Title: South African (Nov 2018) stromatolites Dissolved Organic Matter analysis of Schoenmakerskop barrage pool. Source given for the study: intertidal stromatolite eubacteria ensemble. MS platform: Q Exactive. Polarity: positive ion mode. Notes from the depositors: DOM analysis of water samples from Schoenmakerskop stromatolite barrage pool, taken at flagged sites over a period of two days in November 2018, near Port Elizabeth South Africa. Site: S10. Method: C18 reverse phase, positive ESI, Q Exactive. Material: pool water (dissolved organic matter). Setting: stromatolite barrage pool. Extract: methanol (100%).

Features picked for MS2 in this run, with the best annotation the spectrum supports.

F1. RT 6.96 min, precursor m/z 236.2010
- +++, over 50%: 218.1903 [C15H24N+ loss of H2O] 236.2008 [precursor]
- ++, 15 to 50%: 91.0542 [C7H7+] 120.0807 [C8H10N+]
- +, up to 15%: 97.1012 [C7H13+] 105.0699 [C8H9+] 117.0698 [C9H9+] 131.0854 145.1011 176.1064
-> C15H26NO+; most likely C15H25NO as [M+H]+. No structure assigned. Likely class: Benzene and substituted derivatives.
Possible structures for C15H25NO [M+H]+ (probability): 2-amino-1-phenylnonan-3-ol, CCCCCCC(O)C(N)Cc1ccccc1 (0.23) | 2-amino-7-methyl-1-phenyloctan-3-ol, CC(C)CCCC(O)C(N)Cc1ccccc1 (0.04) | not listed (0.73)

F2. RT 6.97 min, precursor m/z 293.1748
- +++, over 50%: 293.1740 [precursor]
- ++, 15 to 50%: 91.0542 [C7H7+] 93.0699 [C7H9+] 95.0491 [C6H7O+] 95.0855 [C7H11+] 105.0699 [C8H9+] 107.0855 [C8H11+] 109.0648 [C7H9O+] 109.1012 [C8H13+] 119.0855 [C9H11+] 135.0803 [C9H11O+] 145.1011 [C11H13+] 157.1012 [C12H13+] 159.1167 [C12H15+] 171.1169 [C13H15+] 193.1415 233.1171 [C14H17O3+ loss of C3H8O] 275.1642 [C17H23O3+ loss of H2O]
-> Ion formula C17H25O4+; adduct and structure open.

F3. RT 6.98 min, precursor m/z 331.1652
- +++, over 50%: 180.1018 [C10H14NO2+] 208.0967 [C11H14NO3+]
- ++, 15 to 50%: 136.0755 [C8H10NO+] 148.0756 [C9H10NO+] 194.0809 [C10H12NO3+]
- +, up to 15%: 81.0700 [C6H9+] 95.0855 [C7H11+] 105.0697 [C8H9+] 107.0855 [C8H11+] 119.0855 [C9H11+] 135.0803 [C9H11O+] 201.0742 257.0944 271.1421 299.1016 299.1387 [C17H19N2O3+ loss of CH4O] 313.1455 313.1805
-> Ion formula C18H23N2O4+; adduct and structure open.

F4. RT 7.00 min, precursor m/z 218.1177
- +++, over 50%: 190.0861 [C11H12NO2+ loss of C2H4] 218.1175 [precursor]
- ++, 15 to 50%: 144.0443 [C9H6NO+ loss of C4H10O] 162.0548 [C9H8NO2+ loss of C4H8]
- +, up to 15%: 147.0438 [C9H7O2+ loss of C4H9N] 147.0803 [C10H11O+ loss of C3H5NO]
-> Ion formula C13H16NO2+; adduct and structure open.

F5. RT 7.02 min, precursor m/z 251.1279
- +++, over 50%: 209.1171 [C12H17O3+ loss of C2H2O] 251.1278 [precursor]
- ++, 15 to 50%: 107.0855 [C8H11+] 109.1012 [C8H13+] 125.0233 [C6H5O3+] 145.1011 [C11H13+] 193.0858 [C11H13O3+ loss of C3H6O]
- +, up to 15%: 83.0856 [C6H11+] 95.0491 [C6H7O+] 135.0803 [C9H11O+] 149.0961 [C10H13O+] 159.1168 [C12H15+ loss of C2H4O4] 167.0702 [C9H11O3+ loss of C5H8O] 173.0961 [C12H13O+ loss of C2H6O3] 191.1061 [C12H15O2+ loss of C2H4O2] 205.1220 [C13H17O2+ loss of CH2O2] 233.1172 [C14H17O3+ loss of H2O] 233.1536
-> Ion formula C14H19O4+; adduct and structure open.

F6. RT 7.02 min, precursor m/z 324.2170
- +++, over 50%: 83.0492 [C5H7O+] 189.1273 [C13H17O+] 264.1232 271.1690 [C18H23O2+ loss of 2 H2O + NH3] 289.1814
- ++, 15 to 50%: 107.0855 [C8H11+] 109.0648 [C7H9O+] 147.0804 [C10H11O+] 185.1323 213.1272 [C15H17O+] 215.1068 227.1432 [C16H19O+ loss of C2H11NO3] 227.1790 [C17H23+ loss of CH7NO4] 229.1586 [C16H21O+ loss of C2H9NO3] 253.1589 [C18H21O+ loss of H9NO3] 289.1454 307.1556 307.1922
-> C18H30NO4+; most likely C18H26O4 as [M+NH4]+. No structure assigned.

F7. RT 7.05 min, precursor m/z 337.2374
- +++, over 50%: 109.1011 [C8H13+] 151.0752 [C9H11O2+] 229.0607 319.2271 [C20H31O3+ loss of H2O] 337.2384 [precursor]
- ++, 15 to 50%: 81.0700 [C6H9+] 85.0648 [C5H9O+] 93.0698 [C7H9+] 95.0854 [C7H11+] 107.0855 [C8H11+] 109.0648 [C7H9O+] 111.0804 [C7H11O+] 119.0855 [C9H11+] 123.0803 [C8H11O+] 125.0960 [C8H13O+] 133.1011 [C10H13+] 145.1011 [C11H13+] 319.1529
-> Ion formula C20H33O4+; adduct and structure open.

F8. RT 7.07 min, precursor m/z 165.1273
- +++, over 50%: 95.0490 [C6H7O+ loss of C5H10] 165.1271 [precursor]
- ++, 15 to 50%: 109.0646 [C7H9O+ loss of C4H8]
- +, up to 15%: 105.0698 [C8H9+ loss of C3H8O] 107.0854 [C8H11+ loss of C3H6O] 147.1166 [C11H15+ loss of H2O]
-> Ion formula C11H17O+; adduct and structure open.

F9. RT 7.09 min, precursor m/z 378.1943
- +++, over 50%: 314.1959 [C16H28NO5+ loss of CH4OS]
- ++, 15 to 50%: 81.0699 [C6H9+] 95.0854 [C7H11+] 160.0603 [C6H10NO4+] 166.0531 [C5H12NO3S+] 268.1905 [C15H26NO3+]
- +, up to 15%: 75.0265 [C3H7S+] 102.0548 [C4H8NO2+] 114.0548 [C5H8NO2+] 137.1323 [C10H17+] 149.0266 [C5H9O3S+] 149.1323 [C11H17+] 155.1428 [C10H19O+] 278.1747 [C16H24NO3+] 296.1854 [C16H26NO4+ loss of CH6O2S] 360.1838 [C17H30NO5S+ loss of H2O] 378.1941 [precursor]
-> C17H32NO6S+; most likely C17H31NO6S as [M+H]+. No structure assigned. Likely class: Carboxylic acids and derivatives.

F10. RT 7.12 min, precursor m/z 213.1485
- +++, over 50%: 109.1011 [C8H13+]
- ++, 15 to 50%: 127.1116 [C8H15O+ loss of C4H6O2] 137.0960 [C9H13O+ loss of C3H8O2]
- +, up to 15%: 95.0855 [C7H11+]
-> Ion formula C12H21O3+; adduct and structure open.

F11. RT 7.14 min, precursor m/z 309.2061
- +++, over 50%: 111.0804 [C7H11O+] 291.1951 [C18H27O3+ loss of H2O] 309.2055 [precursor]
- ++, 15 to 50%: 81.0700 [C6H9+] 83.0856 [C6H11+] 85.0648 [C5H9O+] 93.0699 [C7H9+] 95.0854 [C7H11+] 97.0647 [C6H9O+] 107.0855 [C8H11+] 109.0648 [C7H9O+] 109.1011 [C8H13+] 121.1011 135.0803 [C9H11O+] 139.0752 [C8H11O2+] 171.1175 241.1990 291.1590
-> Ion formula C18H29O4+; adduct and structure open.

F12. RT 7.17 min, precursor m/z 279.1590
- +++, over 50%: 95.0855 [C7H11+] 107.0854 [C8H11+] 219.1376 [C14H19O2+ loss of C2H4O2] 261.1483 [C16H21O3+ loss of H2O] 279.1588 [precursor]
- ++, 15 to 50%: 81.0700 [C6H9+] 93.0698 [C7H9+] 105.0699 [C8H9+] 109.0647 [C7H9O+] 119.0854 [C9H11+] 123.0803 [C8H11O+] 145.1010 [C11H13+] 159.1167 [C12H15+] 173.0959 [C12H13O+] 173.1323 [C13H17+] 177.0908 [C11H13O2+] 219.1020 [C13H15O3+ loss of C3H8O] 233.1530 [C15H21O2+ loss of CH2O2]
-> Ion formula C16H23O4+; adduct and structure open.

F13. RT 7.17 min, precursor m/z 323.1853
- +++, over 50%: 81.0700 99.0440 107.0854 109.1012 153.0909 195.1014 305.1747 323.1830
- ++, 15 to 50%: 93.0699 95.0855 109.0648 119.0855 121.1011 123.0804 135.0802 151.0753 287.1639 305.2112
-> No confident match or formula.

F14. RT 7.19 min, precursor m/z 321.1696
- +++, over 50%: 303.1589 [C18H23O4+ loss of H2O] 321.1678 [precursor]
- ++, 15 to 50%: 81.0700 [C6H9+] 93.0699 [C7H9+] 95.0855 [C7H11+] 99.0439 [C5H7O2+] 107.0854 [C8H11+] 109.0647 [C7H9O+] 109.1011 [C8H13+] 119.0854 [C9H11+] 121.1011 133.1011 [C10H13+] 137.0960 [C9H13O+] 145.1010 [C11H13+] 165.0908 [C10H13O2+] 263.1640 [C16H23O3+ loss of C2H2O2] 285.1485 [C18H21O3+ loss of 2 H2O] 303.1954
-> Ion formula C18H25O5+; adduct and structure open.

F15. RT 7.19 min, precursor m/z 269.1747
- +++, over 50%: 101.0596 [C5H9O2+] 107.0854 [C8H11+] 173.1323 [C13H17+ loss of C2H8O4] 215.1430 [C15H19O+ loss of 3 H2O] 233.1534 [C15H21O2+ loss of 2 H2O] 251.1640 [C15H23O3+ loss of H2O]
- ++, 15 to 50%: 95.0854 [C7H11+] 105.0698 [C8H9+] 109.1011 [C8H13+] 123.1167 [C9H15+] 127.0752 [C7H11O2+] 129.0545 [C6H9O3+] 133.1010 [C10H13+] 191.1427 [C13H19O+ loss of C2H6O3] 197.1322 [C15H17+ loss of H8O4] 219.1017 237.1119 269.1747 [precursor]
-> Ion formula C15H25O4+; adduct and structure open.

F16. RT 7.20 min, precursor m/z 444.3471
- +++, over 50%: 444.3472 [precursor]
- ++, 15 to 50%: 269.1898 [C19H25O+] 412.3206 [C27H42NO2+ loss of CH4O]
- +, up to 15%: 107.0854 [C8H11+] 109.1011 [C8H13+] 114.0913 [C6H12NO+] 126.1276 [C8H16N+] 131.0854 [C10H11+] 133.1010 [C10H13+] 143.0855 [C11H11+] 145.1011 [C11H13+] 157.1010 [C12H13+] 159.1166 [C12H15+] 163.1115 [C11H15O+] 209.1326 [C16H17+] 251.1794 394.3102 [C27H40NO+ loss of CH6O2] 426.3362 [C28H44NO2+ loss of H2O]
-> Ion formula C28H46NO3+; adduct and structure open. Likely class: Steroids and steroid derivatives.

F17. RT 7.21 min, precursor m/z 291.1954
- +++, over 50%: 215.1429 [C15H19O+ loss of C3H8O2] 233.1535 [C15H21O2+ loss of C3H6O]
- ++, 15 to 50%: 81.0700 [C6H9+] 93.0698 [C7H9+] 95.0854 [C7H11+] 99.0440 [C5H7O2+] 107.0855 [C8H11+] 109.0647 [C7H9O+] 119.0854 [C9H11+] 121.1010 131.0854 [C10H11+] 135.0802 [C9H11O+] 145.1010 [C11H13+] 149.0960 [C10H13O+] 189.1272 [C13H17O+] 273.1487 273.1847 [C18H25O2+ loss of H2O] 291.1960 [precursor]
-> Ion formula C18H27O3+; adduct and structure open.

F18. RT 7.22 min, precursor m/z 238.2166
- +++, over 50%: 238.2164 [precursor]
- ++, 15 to 50%: 96.0807 [C6H10N+] 220.2060 [C15H26N+ loss of H2O]
- +, up to 15%: 108.0807 [C7H10N+] 194.1901 [C13H24N+ loss of C2H4O] 210.0914
-> Ion formula C15H28NO+; adduct and structure open.

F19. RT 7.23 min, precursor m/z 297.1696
- +++, over 50%: 129.0545 [C6H9O3+] 169.0860 [C9H13O3+] 238.2165
- ++, 15 to 50%: 95.0855 [C7H11+] 101.0597 [C5H9O2+] 107.0855 [C8H11+] 109.0648 [C7H9O+] 109.1011 [C8H13+] 123.0803 [C8H11O+] 141.0908 [C8H13O2+] 219.1380 [C14H19O2+ loss of C2H6O3] 223.1322 [C13H19O3+ loss of C3H6O2] 237.1478 [C14H21O3+ loss of C2H4O2] 247.1329 [C15H19O3+ loss of CH6O2] 261.1481 [C16H21O3+ loss of 2 H2O] 265.1433 [C15H21O4+ loss of CH4O] 279.1595 [C16H23O4+ loss of H2O] 297.1674 [precursor]
-> Ion formula C16H25O5+; adduct and structure open.

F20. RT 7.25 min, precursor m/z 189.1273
- +++, over 50%: 171.1167 [C13H15+ loss of H2O] 189.1272 [precursor]
- ++, 15 to 50%: 145.1010 [C11H13+ loss of C2H4O] 147.1166 [C11H15+ loss of C2H2O] 156.0933 [C12H12+•]
- +, up to 15%: 91.0542 [C7H7+ loss of C6H10O] 105.0698 [C8H9+ loss of C5H8O] 107.0856 [C8H11+ loss of C5H6O] 119.0854 [C9H11+ loss of C4H6O] 131.0854 [C10H11+ loss of C3H6O] 133.0647 [C9H9O+ loss of C4H8] 133.1011 [C10H13+ loss of C3H4O] 143.0854 [C11H11+ loss of C2H6O] 147.0803 [C10H11O+ loss of C3H6] 159.1167 [C12H15+ loss of CH2O] 161.0959 [C11H13O+ loss of C2H4] 161.1323 [C12H17+ loss of CO] 174.1039 [C12H14O+•]
-> Ion formula C13H17O+; adduct and structure open. Possibly formed in the source.

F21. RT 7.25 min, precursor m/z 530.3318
- +++, over 50%: 236.1492 [C10H22NO5+] 512.3214 [C27H46NO8+ loss of H2O] 530.3321 [precursor]
- ++, 15 to 50%: 494.3112 [C27H44NO7+ loss of 2 H2O]
- +, up to 15%: 137.0596 [C8H9O2+] 144.1018 [C7H14NO2+]
-> Tentative composition C27H48NO9+.

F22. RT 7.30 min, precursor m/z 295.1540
- +++, over 50%: 95.0491 [C6H7O+] 191.1064 [C12H15O2+] 249.1483 [C15H21O3+ loss of CH2O2]
- ++, 15 to 50%: 115.0753 [C6H11O2+] 153.0909 [C9H13O2+] 179.0701 [C10H11O3+] 197.0806 [C10H13O4+ loss of C6H10O] 277.1433 [C16H21O4+ loss of H2O]
- +, up to 15%: 93.0698 [C7H9+] 97.0647 [C6H9O+] 99.0440 [C5H7O2+] 107.0854 [C8H11+] 149.0959 [C10H13O+] 161.0960 [C11H13O+] 173.0960 [C12H13O+] 189.1272 [C13H17O+] 231.1380 [C15H19O2+ loss of CH2O2 + H2O] 295.1521 [precursor]
-> C16H23O5+; most likely C16H22O5 as [M+H]+. No structure assigned.
Possible structures for C16H22O5 [M+H]+ (probability): CC1CCC2C3(CC3)C(=O)OC3OC4(C)CCC1C32OO4 (0.10) | C=C1C(=O)OC2OC3(C)CCC4C(C)CCC1(C)C24OO3 (0.04) | CC1=C(C=O)OC2OC3(C)CCC4C(C)CCC1C24OO3 (0.04) | not listed (0.82)

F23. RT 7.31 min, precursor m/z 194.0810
- +++, over 50%: 91.0542 [C7H7+] 134.0599 [C8H8NO+ loss of C2H4O2]
- ++, 15 to 50%: 138.0912
- +, up to 15%: 117.0571 135.0438 152.0704 180.0654
-> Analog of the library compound (O=C(O)CCN1Cc2ccccc2C1=O); mass difference -12.0000, -C. (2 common, 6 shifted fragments) Likely C10H11NO3, observed as [M+H]+. The link is tentative.

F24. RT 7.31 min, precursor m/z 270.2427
- +++, over 50%: 96.0807 [C6H10N+] 128.1069 [C7H14NO+]
- ++, 15 to 50%: 270.2427 [precursor]
- +, up to 15%: 220.2061 [C15H26N+ loss of CH6O2] 238.2166 [C15H28NO+ loss of CH4O]
-> Ion formula C16H32NO2+; adduct and structure open.

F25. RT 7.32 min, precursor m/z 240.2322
- +++, over 50%: 240.2321 [precursor]
- ++, 15 to 50%: 98.0964 [C6H12N+] 222.2216 [C15H28N+ loss of H2O]
- +, up to 15%: 107.0855 [C8H11+] 135.1167 180.1100 223.1328
-> C15H30NO+; most likely C15H29NO as [M+H]+. No structure assigned.

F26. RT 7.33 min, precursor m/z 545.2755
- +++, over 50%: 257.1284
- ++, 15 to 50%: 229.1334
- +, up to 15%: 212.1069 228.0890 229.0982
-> Unassigned.

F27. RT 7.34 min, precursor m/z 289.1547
- +++, over 50%: 257.1283 [C15H17N2O2+ loss of CH4O]
- ++, 15 to 50%: 228.0887 [C13H12N2O2+•] 229.0968 [C13H13N2O2+ loss of C3H8O] 229.1331 [C14H17N2O+ loss of C2H4O2] 242.1048 [C14H14N2O2+•]
- +, up to 15%: 200.0938 212.1068 [C14H14NO+ loss of C2H7NO2] 240.1021 [C15H14NO2+ loss of CH7NO] 243.0493 271.0443 271.1071 271.1699
-> C16H21N2O3+; most likely C16H20N2O3 as [M+H]+. No structure assigned.

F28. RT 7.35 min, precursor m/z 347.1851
- +++, over 50%: 329.1750 [C20H25O4+ loss of H2O] 347.1841 [precursor]
- ++, 15 to 50%: 95.0491 [C6H7O+] 95.0854 [C7H11+] 107.0855 [C8H11+] 109.0648 [C7H9O+] 119.0856 [C9H11+] 123.0803 [C8H11O+] 135.0804 [C9H11O+] 145.1012 [C11H13+] 149.0962 [C10H13O+] 269.1533 [C18H21O2+ loss of C2H6O3] 283.1691 [C19H23O2+ loss of CH2O2 + H2O] 301.1798 [C19H25O3+ loss of CH2O2] 311.1640 [C20H23O3+ loss of 2 H2O]
- +, up to 15%: 121.1012 287.1643 [C18H23O3+ loss of C2H4O2] 329.1381
-> Ion formula C20H27O5+; adduct and structure open.

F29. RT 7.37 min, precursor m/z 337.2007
- +++, over 50%: 83.0492 [C5H7O+] 101.0596 [C5H9O2+] 235.1327 [C14H19O3+] 337.1996 [precursor]
- ++, 15 to 50%: 84.0525 97.0284 [C5H5O2+] 102.0630 107.0854 [C8H11+] 109.1011 [C8H13+] 151.0753 [C9H11O2+] 189.1273 [C13H17O+] 207.1377 [C13H19O2+]
- +, up to 15%: 81.0700 [C6H9+] 93.0698 [C7H9+] 95.0854 [C7H11+] 123.0803 [C8H11O+] 133.1010 [C10H13+] 319.1898 [C19H27O4+ loss of H2O]
-> Ion formula C19H29O5+; adduct and structure open.
